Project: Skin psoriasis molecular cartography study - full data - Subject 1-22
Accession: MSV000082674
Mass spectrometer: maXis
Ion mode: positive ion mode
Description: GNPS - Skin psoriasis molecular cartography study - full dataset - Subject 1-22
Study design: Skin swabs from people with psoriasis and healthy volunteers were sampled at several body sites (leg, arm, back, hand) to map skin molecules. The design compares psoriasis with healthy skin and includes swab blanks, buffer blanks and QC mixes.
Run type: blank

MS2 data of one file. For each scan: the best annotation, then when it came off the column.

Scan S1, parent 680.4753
663.4528 (100, C42H64O4P+ (NH3 lost)), 495.2628 (86, C30H40O4P+), 551.3238 (61, C34H48O4P+), 439.2063 (56), 383.1361 (51), 664.4537 (42), 607.3843 (31), 440.2112 (26), 327.0739 (23), 608.3866 (22, C37H55NO4P+ (C5H12 lost)), 496.2631 (15, C29H39NO4P+), 552.3265 (12), 328.0808 (10), 607.4296 (10), 251.0466 (9, C12H12O4P+), 369.1324 (7), 283.1225 (7), 666.5436 (6), 441.2399 (6), 453.3017 (6), 593.3077 (5), 291.2256 (5)
Call: Ion formula C42H67NO4P+; adduct and structure open. Likely class: Organic phosphoric acids and derivatives. Observed at 9.83 min.

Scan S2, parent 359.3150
341.3051 (100, C21H41O3+ (H2O lost)), 267.2676 (88, C18H35O+ (C3H8O3 lost)), 342.3062 (17), 268.2705 (15), 95.0863 (10, C7H11+), 285.2799 (8, C18H37O2+ (C3H6O2 lost)), 97.1003 (8, C7H13+), 123.1183 (6), 359.3152 (6, precursor)
Call: Ion formula C21H43O4+; adduct and structure open. Observed at 7.69 min.

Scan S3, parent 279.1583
149.0233 (100, C8H5O3+), 167.0303 (45), 203.1475 (11), 259.9517 (5)
Call: C16H23O4+; most likely C16H22O4 as [M+H]+. No structure assigned. Observed at 8.23 min.
Candidates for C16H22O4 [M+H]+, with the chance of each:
Octyl hydrogen phthalate, CCCCCCCCOC(=O)c1ccccc1C(=O)O 34%
Diisobutyl phthalate, CC(C)COC(=O)c1ccccc1C(=O)OCC(C)C 8%
MEHP, CCCCC(CC)COC(=O)c1ccccc1C(=O)O 5%
none of these 53%

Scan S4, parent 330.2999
294.2783 (100, C19H36NO+ (2 H2O lost)), 312.2910 (27, C19H38NO2+ (H2O lost)), 330.3008 (23, precursor), 264.2745 (15), 313.2959 (12), 295.2767 (11), 277.2519 (8, C19H33O+ (2 H2O + NH3 lost)), 276.2677 (6, C19H34N+ (3 H2O lost)), 293.2697 (6), 185.1207 (5), 211.9672 (4), 265.2672 (4)
Call: C19H40NO3+; most likely C19H39NO3 as [M+H]+. No structure assigned. Observed at 5.16 min.

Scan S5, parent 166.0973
166.0969 (100, precursor), 124.0868 (18, C6H10N3+ (C2H2O lost)), 83.0554 (2), 149.0934 (2, C8H11N3+•), 80.8791 (2), 148.0875 (2, C8H10N3+ (H2O lost)), 81.0414 (2), 124.1385 (1), 121.0997 (1), 95.0592 (1, C5H7N2+ (C3H5NO lost))
Call: C8H12N3O+; most likely C8H11N3O as [M+H]+. No structure assigned. Observed at 9.17 min.
Candidates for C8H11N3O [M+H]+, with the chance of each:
1-(5,6,7,8-tetrahydroimidazo[1,2-a]pyrimidin-2-yl)ethanone, CC(=O)c1cn2c(n1)NCCC2 9%
CC(=O)Nc1cc(C)cc(N)n1 (in silico) 7%
CC(=O)Nc1ccc(C)c(N)n1 (in silico) 3%
none of these 81%

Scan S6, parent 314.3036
296.2938 (100, C19H38NO+ (H2O lost)), 297.3004 (23), 314.3028 (11, precursor), 266.2899 (9), 225.2201 (6, C15H29O+ (C4H11NO lost)), 107.0840 (5), 298.3091 (4)
Call: C19H40NO2+; most likely C19H39NO2 as [M+H]+. No structure assigned. Observed at 5.72 min.

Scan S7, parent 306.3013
289.2730 (100, C17H37O3+ (NH3 lost)), 107.0691 (46, C4H11O3+), 290.2736 (18), 247.1327 (12), 196.0870 (10), 115.0746 (9, C6H11O2+), 271.8890 (7), 259.1933 (6)
Call: C17H40NO3+; most likely C17H36O3 as [M+NH4]+. No structure assigned. Observed at 6.98 min.
Candidates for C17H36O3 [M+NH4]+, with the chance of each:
2-(2-tridecoxyethoxy)ethanol, CCCCCCCCCCCCCOCCOCCO 28%
2-[2-(11-methyldodecoxy)ethoxy]ethanol, CC(C)CCCCCCCCCCOCCOCCO 5%
CCC(C)CCCCCCCCCOCCOCCO (in silico) 3%
none of these 64%

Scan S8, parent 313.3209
268.2630 (100, C17H34NO+ (C2H7N lost)), 313.3194 (84, precursor), 269.2668 (33), 295.2225 (16), 168.0329 (14), 123.1200 (11), 211.0933 (9), 271.2677 (9), 255.1364 (9), 311.2221 (7), 311.1405 (7), 179.1382 (6), 247.0830 (5)
Call: C19H41N2O+; most likely C19H40N2O as [M+H]+. No structure assigned. Observed at 5.30 min.
Candidates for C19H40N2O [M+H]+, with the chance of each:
N-[3-(dimethylamino)propyl]tetradecanamide, CCCCCCCCCCCCCC(=O)NCCCN(C)C 24%
N-[2-(dimethylamino)ethyl]pentadecanamide, CCCCCCCCCCCCCCC(=O)NCCN(C)C 4%
none of these 72%

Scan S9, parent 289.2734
107.0698 (100, C4H11O3+), 89.0600 (39), 289.2733 (22, precursor), 248.1509 (5), 153.1280 (5, C10H17O+), 127.1451 (4), 183.2144 (4)
Call: C17H37O3+; most likely C17H36O3 as [M+H]+. No structure assigned. Observed at 6.99 min.
Candidates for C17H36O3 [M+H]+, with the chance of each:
2-(2-tridecoxyethoxy)ethanol, CCCCCCCCCCCCCOCCOCCO 39%
2-[2-(11-methyldodecoxy)ethoxy]ethanol, CC(C)CCCCCCCCCCOCCOCCO 4%
none of these 57%

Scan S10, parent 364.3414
347.3162 (100, C20H43O4+ (NH3 lost)), 151.0957 (34, C6H15O4+), 348.3255 (9), 89.0607 (9), 133.0858 (7), 97.1029 (7), 107.0737 (7), 152.0965 (6)
Call: C20H46NO4+; most likely C20H42O4 as [M+NH4]+. No structure assigned. Likely class: Organooxygen compounds. Observed at 7.29 min.
Candidates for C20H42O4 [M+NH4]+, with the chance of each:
2-[2-(2-tetradecoxyethoxy)ethoxy]ethanol, CCCCCCCCCCCCCCOCCOCCOCCO 47%
none of these 53%

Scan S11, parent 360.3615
360.3609 (100, precursor), 268.2986 (23, C18H38N+ (C7H8 lost)), 91.0532 (7, C7H7+), 269.2996 (6), 195.1220 (2), 358.3681 (1)
Call: [M]+ of C25H46N: Cetalkonium, CCCCCCCCCCCCCCCC[N+](C)(C)Cc1ccccc1, or an isomer much like it. Observed at 6.63 min.
Candidates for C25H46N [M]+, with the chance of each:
Cetalkonium, CCCCCCCCCCCCCCCC[N+](C)(C)Cc1ccccc1 97%
none of these 3%

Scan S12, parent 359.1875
148.9868 (100, C2H6NaO4S+), 359.1842 (60, precursor), 166.9946 (14), 357.2621 (12), 357.1888 (10), 149.1585 (5)
Call: C16H32NaO5S+; most likely C16H32O5S as [M+Na]+. No structure assigned. Observed at 5.99 min.
Candidates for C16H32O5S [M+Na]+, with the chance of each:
2-tetradecanoyloxyethanesulfonic acid, CCCCCCCCCCCCCC(=O)OCCS(=O)(=O)O 13%
none of these 87%
